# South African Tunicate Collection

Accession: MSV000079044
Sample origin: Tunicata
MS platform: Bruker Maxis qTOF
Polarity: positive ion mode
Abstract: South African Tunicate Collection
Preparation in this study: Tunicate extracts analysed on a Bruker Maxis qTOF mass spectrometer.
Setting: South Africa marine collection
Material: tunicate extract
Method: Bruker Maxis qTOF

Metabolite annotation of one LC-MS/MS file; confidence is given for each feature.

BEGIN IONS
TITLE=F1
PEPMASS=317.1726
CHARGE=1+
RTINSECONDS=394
105.0331 8 C7H5O+
106.0345 6
111.1142 5
149.0600 63 C9H9O2+ (loss of C8H17NaO2)
150.0640 10
163.1436 6
179.0602 6
217.1584 6
263.2337 5
277.1182 5
300.2891 4
313.2117 6
315.1502 13
315.2035 8
315.2269 6
317.1727 100 precursor
END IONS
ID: The ion is C17H26NaO4+. This ion alone may not settle the call.

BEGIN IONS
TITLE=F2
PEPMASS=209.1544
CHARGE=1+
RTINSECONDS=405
91.0523 1
97.0641 1 C6H9O+ (loss of C7H12O)
97.1091 1
105.0725 2
111.0452 1 C6H7O2+ (loss of C7H14)
111.0786 1
123.1214 2
124.0521 25
125.0587 11 C7H9O2+ (loss of C6H12)
126.0940 2
135.0799 2 C9H11O+ (loss of C4H10O)
135.1194 3
137.0609 13 C8H9O2+ (loss of C5H12)
138.0662 5
146.0698 1
147.1142 2
150.1035 1
151.1045 1
161.1312 1
163.0698 1
164.1222 1
165.1266 1 C11H17O+ (loss of C2H4O)
170.0768 1
179.1082 2 C11H15O2+ (loss of C2H6)
181.0722 1
186.1574 1
193.1204 2
194.1313 2
207.1102 1
207.1385 6
207.1773 2
209.1548 100 precursor
END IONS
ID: C13H21O2+; most likely C13H20O2 as [M+H]+. No structure assigned.

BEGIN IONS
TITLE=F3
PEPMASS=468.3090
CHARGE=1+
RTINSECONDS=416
104.1054 10
124.9981 7
149.0620 4
157.0834 5
166.0656 11 C12H8N+
171.1107 6
179.0016 6
184.0746 52
185.0761 14
191.1360 5
245.1532 4 C16H21O2+
261.1781 4
273.1185 6
285.2462 4
289.1819 6
310.1920 6
325.1444 5 C13H26O7P+ (loss of C9H21N)
325.2663 9
331.0668 4
337.1022 4
349.1618 4
355.2432 6 C20H36O3P+ (loss of C2H11NO4)
450.2994 9 C22H45NO6P+ (loss of H2O)
466.2159 4
468.3098 100 precursor
END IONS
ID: The ion is C22H47NO7P+. Likely class: Glycerophospholipids.

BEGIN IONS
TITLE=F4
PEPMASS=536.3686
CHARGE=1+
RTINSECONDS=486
104.1076 37 C5H14NO+
105.1129 19
124.9995 13 C2H6O4P+
152.0556 7
167.0636 9
184.0744 83
185.0818 7 C9H13O4+
186.0761 9
227.1413 9 C9H24O4P+
239.1319 8
256.2759 11
261.1055 7
297.1567 6
301.1385 14
315.1980 13
316.2011 7
317.1732 9 C12H30O7P+
325.1631 19
325.2100 7
327.1924 11 C14H32O6P+
328.1930 9
331.2225 14
333.1566 7
343.1700 8
343.2758 9
344.1745 11
374.1018 8
397.3359 14
449.3020 11 C23H46O6P+ (loss of C4H9NO)
457.2695 6
459.3336 7
499.4886 9
533.2974 11
534.2993 12
534.3931 19
536.3701 100 precursor
END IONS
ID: LPC 19:1, C27H54NO7P, [M+H]+; lysophosphatidylcholine by its class-specific fragments. Double-bond position and branching are not determined.

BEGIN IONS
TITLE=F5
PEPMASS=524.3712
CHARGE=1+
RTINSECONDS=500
59.9578 3
86.8864 3
104.1068 35 C5H14NO+
124.9996 11 C2H6O4P+
127.0090 3
166.0632 6 C5H13NO3P+
183.1361 5
184.0739 79
185.0750 5
223.2062 11 C15H27O+
235.2053 3
239.1971 5
245.1925 4 C17H25O+
258.1066 3
261.1819 5
287.2014 4 C19H27O2+
297.2408 7 C18H33O3+
298.2454 6
301.1417 16 C11H26O7P+
301.2130 6
302.1446 4
304.1982 2
305.2531 4
355.6927 3
384.7390 3
391.8282 3
403.7792 3
414.7547 3
426.3002 3
430.8084 3
446.2800 3
506.3608 7 C26H53NO6P+ (loss of H2O)
521.3423 7
522.3914 77
522.8154 3
524.3713 100 precursor
END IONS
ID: Lipid: LPC 18:0 (C26H54NO7P, [M+H]+). The spectrum gives chain length, not branching or attachment site.

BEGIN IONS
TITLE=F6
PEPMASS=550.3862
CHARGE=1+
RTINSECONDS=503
104.1069 5 C5H14NO+
124.9964 12
155.0116 5 C3H8O5P+
172.0822 7
184.0725 100
185.0770 9
211.7846 7
214.9921 5
223.2082 10
277.1923 7 C14H30O3P+
283.2293 5
293.2583 6
297.1422 5
297.2343 5
301.1396 7 C11H26O7P+
309.1975 5
309.2770 7 C20H37O2+
311.2537 21
315.2492 5
321.2438 5
324.2560 4 C19H34NO3+
327.1626 5
327.2014 7
329.2456 7
331.2303 6
341.1416 9
342.1010 6
350.1520 7
367.3172 17
368.3149 8 C22H42NO3+ (loss of C6H15O4P)
436.7478 7
438.2704 8
443.3478 6
445.2358 7
490.8274 7
550.3860 57 precursor
END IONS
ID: Fragments are those of a lysophosphatidylcholine. Mass fits LPC 20:1, C28H56NO7P, as [M+H]+. Double-bond position and branching are not determined.

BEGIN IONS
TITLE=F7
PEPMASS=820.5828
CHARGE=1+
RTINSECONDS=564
48.9456 7
125.0010 4 C2H6O4P+
133.8773 6
168.0766 10
182.1604 7
184.0748 100
185.0733 20
186.0751 5
186.1194 6
265.1738 6
282.2717 8
333.1703 5
341.1895 6
372.4148 6
390.1981 4
418.2971 4 C25H40NO4+
421.2540 5
504.3086 7 C25H47NO7P+
505.3185 8
508.3556 5 C29H51NO4P+
540.5078 4
541.5147 6
558.5254 6 C37H68NO2+
601.8882 6
637.5139 8
643.5406 6
735.2906 8
800.5859 7
801.5858 7
806.5906 4
818.6046 12
820.5815 21 precursor
END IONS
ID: The ion is C47H83NO8P+. Likely class: Glycerophospholipids.

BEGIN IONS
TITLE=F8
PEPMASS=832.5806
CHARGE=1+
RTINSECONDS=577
104.1121 6
124.9982 5
146.9822 4
168.7928 4
184.0738 100
185.0784 8
211.1139 4 C15H15O+
393.3031 2
409.2827 3
477.2846 4
478.3253 4
499.3271 2
505.3078 2
523.3401 3
524.3242 2
540.3582 4
549.3391 2
550.3364 3
552.3971 4
577.5153 5
651.8315 3
652.4257 4
796.5078 2
828.4979 3
829.5558 4
830.5219 2
830.5707 7
832.5827 20 precursor
END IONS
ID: C48H83NO8P+; most likely C48H82NO8P as [M+H]+. No structure assigned. Likely class: Glycerophospholipids.

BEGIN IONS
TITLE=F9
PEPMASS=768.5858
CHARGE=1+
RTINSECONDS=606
131.0885 3
161.1322 3
168.0799 5
169.0900 3
173.0150 3
181.0462 2
184.0744 100
184.1149 3
185.0777 6
247.2448 3
325.1508 3
341.3035 4
359.2617 4
361.2679 2
362.2813 7 C19H41NO3P+
378.2726 4
382.8961 3
463.3035 5
500.2827 3
502.2934 8 C25H45NO7P+
556.3537 3
586.5193 3
625.5108 4
684.4973 3
737.5283 4
738.5617 3
739.5582 3
764.4954 3
764.5445 4
764.6177 3
765.4000 3
765.4792 4
765.6075 17
766.5835 14
766.9315 3
768.5854 23 precursor
END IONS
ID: Level 3: PC O-36:4 | C44H82NO7P | [M+H]+. Only the total of carbons and double bonds is known.

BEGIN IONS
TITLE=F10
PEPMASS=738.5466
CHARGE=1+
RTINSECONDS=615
107.0855 7 C8H11+
124.9987 9
132.0661 8 C5H10NO3+
135.0049 8
138.0654 11
159.1169 10 C12H15+
168.0779 65 C5H15NO3P+
169.0808 6
184.0734 100
185.0734 8
186.0754 6
204.1512 7
256.2056 8 C18H26N+
262.1958 12
270.7177 7
290.2412 6
313.2677 10
359.2487 7
362.1636 8
379.2698 8
394.3357 7
423.3307 6
449.4111 7 C26H58O3P+
510.3169 7
557.4751 7
558.3677 8
559.5172 6
595.4939 7
598.5248 11
719.5831 7
734.5682 7
735.4420 8
735.5869 24
736.4386 9
736.5245 9
736.5777 17
END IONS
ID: [M+H]+ of PC O-34:5, C42H76NO7P (rule-based lipid annotation). Sum composition; the individual chains are not resolved.

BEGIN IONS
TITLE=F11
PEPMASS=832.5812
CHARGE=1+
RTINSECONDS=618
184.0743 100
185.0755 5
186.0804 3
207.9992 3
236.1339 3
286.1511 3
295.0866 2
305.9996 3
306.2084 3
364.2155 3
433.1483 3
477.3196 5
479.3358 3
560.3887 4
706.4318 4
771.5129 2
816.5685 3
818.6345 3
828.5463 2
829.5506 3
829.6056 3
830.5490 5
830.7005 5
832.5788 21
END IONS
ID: Level 3: PC 40:7 | C48H82NO8P | [M+H]+. Only the total of carbons and double bonds is known.

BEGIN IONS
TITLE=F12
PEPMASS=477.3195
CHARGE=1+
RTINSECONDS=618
107.0512 1
122.0207 1
124.9972 1
125.0607 6 C7H9O2+
126.0622 2
135.0441 3 C8H7O2+
136.0486 1
144.0579 1
144.8778 1
153.0559 19 C8H9O3+
154.0596 2
171.0657 4 C8H11O4+
193.0484 1
236.1338 1
237.0668 1
253.0702 1
254.1384 1
260.1557 1
267.1404 1
279.1134 1
304.1553 1
305.1789 2
306.1761 1
330.9563 1
365.1941 3 C18H30NaO6+ (loss of C8H16)
366.1968 1
417.2950 1 C24H42NaO4+ (loss of C2H4O2)
450.4835 1
475.2299 1
475.2814 1
475.3216 1
475.3735 1
477.3205 100 precursor
END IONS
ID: The ion is C26H46NaO6+. May be an in-source fragment.
